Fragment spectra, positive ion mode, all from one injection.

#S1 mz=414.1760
83.049  8 [C5H7O+]
103.039  11 [C4H7O3+]
111.044  34 [C6H7O2+]
115.076  12 [C6H11O2+]
129.055  12 [C6H9O3+]
143.070  28 [C7H11O3+]
161.081  14 [C7H13O4+]
217.107  100 [C10H17O5+]
227.108  7 [C15H15O2+]
269.117  8 [C17H17O3+]
273.112  7 [C16H17O4+]
287.092  7 [C16H15O5+]
287.128  11 [C17H19O4+]
297.112  9 [C18H17O4+]
315.086  9 [C17H15O6+ loss of C2H13NO3]
315.123  21 [C18H19O5+ loss of CH9NO4]
333.097  17 [C17H17O7+ loss of C2H11NO2]
333.134  18 [C18H21O6+ loss of CH7NO3]
343.118  14 [C19H19O6+ loss of H9NO3]
351.108  12 [C17H19O8+ loss of C2H9NO]
351.145  9
361.091  13
361.129  30 [C19H21O7+ loss of 2 H2O + NH3]
379.102  23
379.140  29
397.113  12
397.152  14
414.175  8 [precursor]
Call: Ion C19H28NO9+, likely [M+NH4]+ of C19H24O9; structure open. Confidence 1.00. RT 196 s.

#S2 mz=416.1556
89.060  68 [C4H9O2+]
103.039  36 [C4H7O3+]
133.086  58 [C6H13O3+]
177.112  19 [C8H17O4+]
243.102  23 [C15H15O3+]
245.117  21 [C15H17O3+]
271.097  26 [C16H15O4+]
271.133  18 [C17H19O3+]
273.113  19 [C16H17O4+]
275.092  22 [C15H15O5+]
289.107  32 [C16H17O5+]
299.091  20 [C17H15O5+]
299.128  28
307.118  22 [C16H19O6+]
317.102  49 [C17H17O6+ loss of CH9NO4]
317.139  40
321.097  20 [C16H17O7+ loss of C2H9NO3]
335.113  68 [C17H19O7+ loss of CH7NO3]
335.150  22
345.096  31 [C18H17O7+ loss of H9NO3]
345.134  35
353.123  41 [C17H21O8+ loss of CH5NO2]
363.107  73 [C18H19O8+ loss of 2 H2O + NH3]
363.145  57
371.228  33
381.118  100 [C18H21O9+ loss of H2O + NH3]
381.156  37
399.125  40
Call: Ion C18H26NO10+, likely [M+NH4]+ of C18H22O10; structure open. Confidence 0.97. RT 199 s.

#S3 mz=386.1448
203.107  17 [C13H15O2+]
215.107  22 [C14H15O2+]
217.086  18 [C13H13O3+]
231.102  25 [C14H15O3+]
241.123  20 [C16H17O2+]
243.102  20 [C15H15O3+]
245.081  17 [C14H13O4+]
245.117  21 [C15H17O3+]
259.097  37 [C15H15O4+]
259.133  19 [C16H19O3+]
261.112  18 [C15H17O4+]
269.117  18
277.107  26 [C15H17O5+]
287.092  35 [C16H15O5+ loss of CH9NO4]
287.128  47
305.102  62 [C16H17O6+ loss of CH7NO3]
305.139  42
315.086  19 [C17H15O6+ loss of H9NO3]
315.123  39
323.113  43 [C16H19O7+ loss of CH5NO2]
323.149  19
333.097  56 [C17H17O7+ loss of 2 H2O + NH3]
333.134  72
351.107  100 [C17H19O8+ loss of H2O + NH3]
351.145  78
368.129  19
369.118  54 [C17H21O9+ loss of NH3]
369.156  39
Call: Ion C17H24NO9+, likely [M+NH4]+ of C17H20O9; structure open. Confidence 0.96. RT 200 s.

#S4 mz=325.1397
122.060  7 [C7H8NO+]
124.076  14 [C7H10NO+]
138.091  7 [C8H12NO+]
140.071  100 [C7H10NO2+]
173.096  7 [C12H13O+]
179.118  7 [C10H15N2O+]
183.077  81 [C8H11N2O3+]
201.091  6 [C13H13O2+]
220.097  6 [C12H14NO3+]
234.113  6 [C13H16NO3+ loss of C2H5NO3]
251.139  42 [C13H19N2O3+ loss of C2H2O3]
261.117  8
262.108  13 [C14H16NO4+ loss of CH5NO2]
263.175  6
265.117  6
266.163  33
275.103  11 [C14H15N2O4+ loss of CH6O2]
279.133  12
280.118  11 [C14H18NO5+ loss of CH3NO]
289.115  10
290.103  10 [C15H16NO5+ loss of H2O + NH3]
293.113  14 [C14H17N2O5+ loss of CH4O]
307.128  32 [C15H19N2O5+ loss of H2O]
307.166  12
308.114  22 [C15H18NO6+ loss of NH3]
308.152  8
310.152  30
325.139  48 [precursor]
Call: The ion is C15H21N2O6+. Confidence 0.98. RT 200 s.

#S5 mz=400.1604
129.055  26 [C6H9O3+]
171.066  50 [C8H11O4+]
227.107  17 [C15H15O2+]
229.122  17 [C15H17O2+]
231.102  17 [C14H15O3+]
245.118  14 [C15H17O3+]
255.101  19 [C16H15O3+]
257.118  15 [C16H17O3+]
259.097  20 [C15H15O4+]
273.112  32 [C16H17O4+]
283.097  16 [C17H15O4+]
291.123  15 [C16H19O5+]
301.107  48 [C17H17O5+ loss of CH9NO4]
301.143  25
305.103  16 [C16H17O6+ loss of C2H9NO3]
319.118  62 [C17H19O6+ loss of CH7NO3]
319.154  15
329.102  27 [C18H17O6+ loss of H9NO3]
329.139  23
337.091  14 [C16H17O8+ loss of C2H9NO]
337.129  30 [C17H21O7+ loss of CH5NO2]
347.113  69 [C18H19O7+ loss of 2 H2O + NH3]
347.150  30
365.086  17
365.124  100 [C18H21O8+ loss of H2O + NH3]
365.161  23
383.134  56 [C18H23O9+ loss of NH3]
400.156  16 [precursor]
Call: Ion C18H26NO9+, likely [M+NH4]+ of C18H22O9; structure open. Confidence 0.97. RT 195 s.

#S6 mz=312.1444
80.050  12 [C5H6N+]
88.039  10 [C3H6NO2+]
95.086  16 [C7H11+]
101.060  12
119.086  8 [C9H11+]
126.055  9 [C6H8NO2+]
127.039  5
133.101  13 [C10H13+]
145.102  5 [C11H13+]
152.071  10 [C8H10NO2+]
157.101  6 [C12H13+]
161.096  24 [C11H13O+]
175.112  12 [C12H15O+]
191.107  9 [C12H15O2+]
193.122  19 [C12H17O2+]
198.076  6 [C9H12NO4+]
202.123  13 [C13H16NO+]
203.107  11 [C13H15O2+]
220.133  18 [C13H18NO2+ loss of C2H4O4]
230.118  7 [C14H16NO2+ loss of CH6O4]
231.102  5 [C14H15O3+ loss of CH7NO3]
248.128  27 [C14H18NO3+ loss of CH2O2 + H2O]
266.139  84 [C14H20NO4+ loss of CH2O2]
276.124  6 [C15H18NO4+ loss of 2 H2O]
294.098  9
294.134  15 [C15H20NO5+ loss of H2O]
295.124  8
312.144  100 [precursor]
Call: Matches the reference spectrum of 3-Pyrrolidineacetic acid, 2-carboxy-4-[(1Z,3E,5R)-5-carboxy-1-methyl-1,3-hexadien-1-yl]-, (2S,3S,4S)-. Formula C15H21NO6, ion [M+H]+, structure CC(=CC=CC(C)C(=O)O)C1CNC(C(=O)O)C1CC(=O)O. Belongs to Organic acids and derivatives > Carboxylic acids and derivatives. RT 194 s.

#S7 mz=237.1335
87.044  5 [C4H7O2+]
89.060  41 [C4H9O2+]
95.049  5 [C6H7O+]
99.044  5 [C5H7O2+]
103.039  100 [C4H7O3+]
113.060  3
117.055  74 [C5H9O3+]
119.070  3
120.081  2
127.075  3
131.070  33 [C6H11O3+]
133.086  70 [C6H13O3+]
141.055  2
155.070  8 [C8H11O3+ loss of C2H10O3]
161.081  5 [C7H13O4+ loss of C3H8O2]
163.075  2
191.070  5
191.129  4
192.102  2
219.119  2
219.150  3
220.097  2
Call: Ion C10H21O6+, likely [M+H]+ of C10H20O6; structure open. Confidence 0.93. RT 199 s.

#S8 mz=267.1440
75.044  8 [C3H7O2+]
87.044  6 [C4H7O2+]
89.060  29 [C4H9O2+]
97.065  4 [C6H9O+]
99.081  6 [C6H11O+]
103.039  2
113.060  4 [C6H9O2+]
115.076  8 [C6H11O2+]
117.055  100 [C5H9O3+]
122.060  2
131.070  2
133.086  25 [C6H13O3+]
161.081  3
173.117  2
180.102  3
191.128  3
204.102  3
221.131  3
222.113  4
235.108  2
237.124  3
249.124  7
249.161  3
250.108  6
252.147  6
Call: Ion C11H23O7+, likely [M+H]+ of C11H22O7; structure open. Class: Carboxylic acids and derivatives. Confidence 0.94. RT 197 s.
Chance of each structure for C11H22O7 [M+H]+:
  37% COC(=O)COCCOCCOCCOCCO
  63% other

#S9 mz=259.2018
79.054  3
96.081  7 [C6H10N+]
97.065  3
100.076  15 [C5H10NO+]
101.060  2
114.091  84 [C6H12NO+]
115.075  4
129.091  20 [C7H13O2+]
142.032  5
146.118  47 [C7H16NO2+]
164.107  2
192.102  8
210.113  5
213.160  3
214.144  2
227.140  3
227.175  7 [C12H23N2O2+ loss of CH4O]
241.155  2
241.191  4 [C13H25N2O2+ loss of H2O]
242.140  6
242.175  89 [C13H24NO3+ loss of NH3]
259.202  100 [precursor]
Call: Ion C13H27N2O3+, likely [M+H]+ of C13H26N2O3; structure open. Class: Fatty Acyls. Confidence 0.96. RT 194 s.
Chance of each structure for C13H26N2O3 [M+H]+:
  14% methyl 6-(6-aminohexanoylamino)hexanoate, COC(=O)CCCCCNC(=O)CCCCCN (in silico)
  86% other

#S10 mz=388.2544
87.044  4 [C4H7O2+]
89.060  100 [C4H9O2+ (piece *CCOCCO)]
133.086  67 [C6H13O3+ (piece *CCOCCOCCO)]
177.112  18 [C8H17O4+ (piece *CCOCCOCCOCCO)]
221.138  3
283.175  3
327.202  3
371.228  26 [C16H35O9+ loss of NH3]
Call: [M+NH4]+ of C16H34O9: Octaethylene glycol, OCCOCCOCCOCCOCCOCCOCCOCCO. Class: Organooxygen compounds. Confidence 0.91. RT 199 s.
Chance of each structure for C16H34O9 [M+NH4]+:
  91% Octaethylene glycol, OCCOCCOCCOCCOCCOCCOCCOCCO
  9% other

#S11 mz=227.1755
83.086  4
100.112  100 [C6H14N+]
209.165  34 [C12H21N2O+ loss of H2O]
227.176  52 [precursor]
Call: The ion is C12H23N2O2+. Confidence 1.00. RT 196 s.

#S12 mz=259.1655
100.076  100 [C5H10NO+]
111.044  7 [C6H7O2+]
114.037  2
114.091  8 [C6H12NO+]
115.075  24 [C6H11O2+]
128.071  12 [C6H10NO2+]
132.102  6 [C6H14NO2+]
142.032  32
146.118  4
156.139  31 [C9H18NO+]
164.107  14 [C10H14NO+ loss of C2H9NO3]
166.123  6 [C10H16NO+ loss of C2H7NO3]
170.027  7
192.102  54 [C11H14NO2+ loss of CH9NO2]
210.113  28 [C11H16NO3+ loss of CH7NO]
214.144  15 [C11H20NO3+ loss of CH3NO]
242.139  51 [C12H20NO4+ loss of NH3]
242.175  7
259.166  8 [precursor]
Call: Ion C12H23N2O4+, likely [M+H]+ of C12H22N2O4; structure open. Confidence 0.76. RT 198 s.

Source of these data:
Source given for the study: Ocean Environmental Samples
Acquired on: Q Exactive
Run details: method: Q Exactive
Project: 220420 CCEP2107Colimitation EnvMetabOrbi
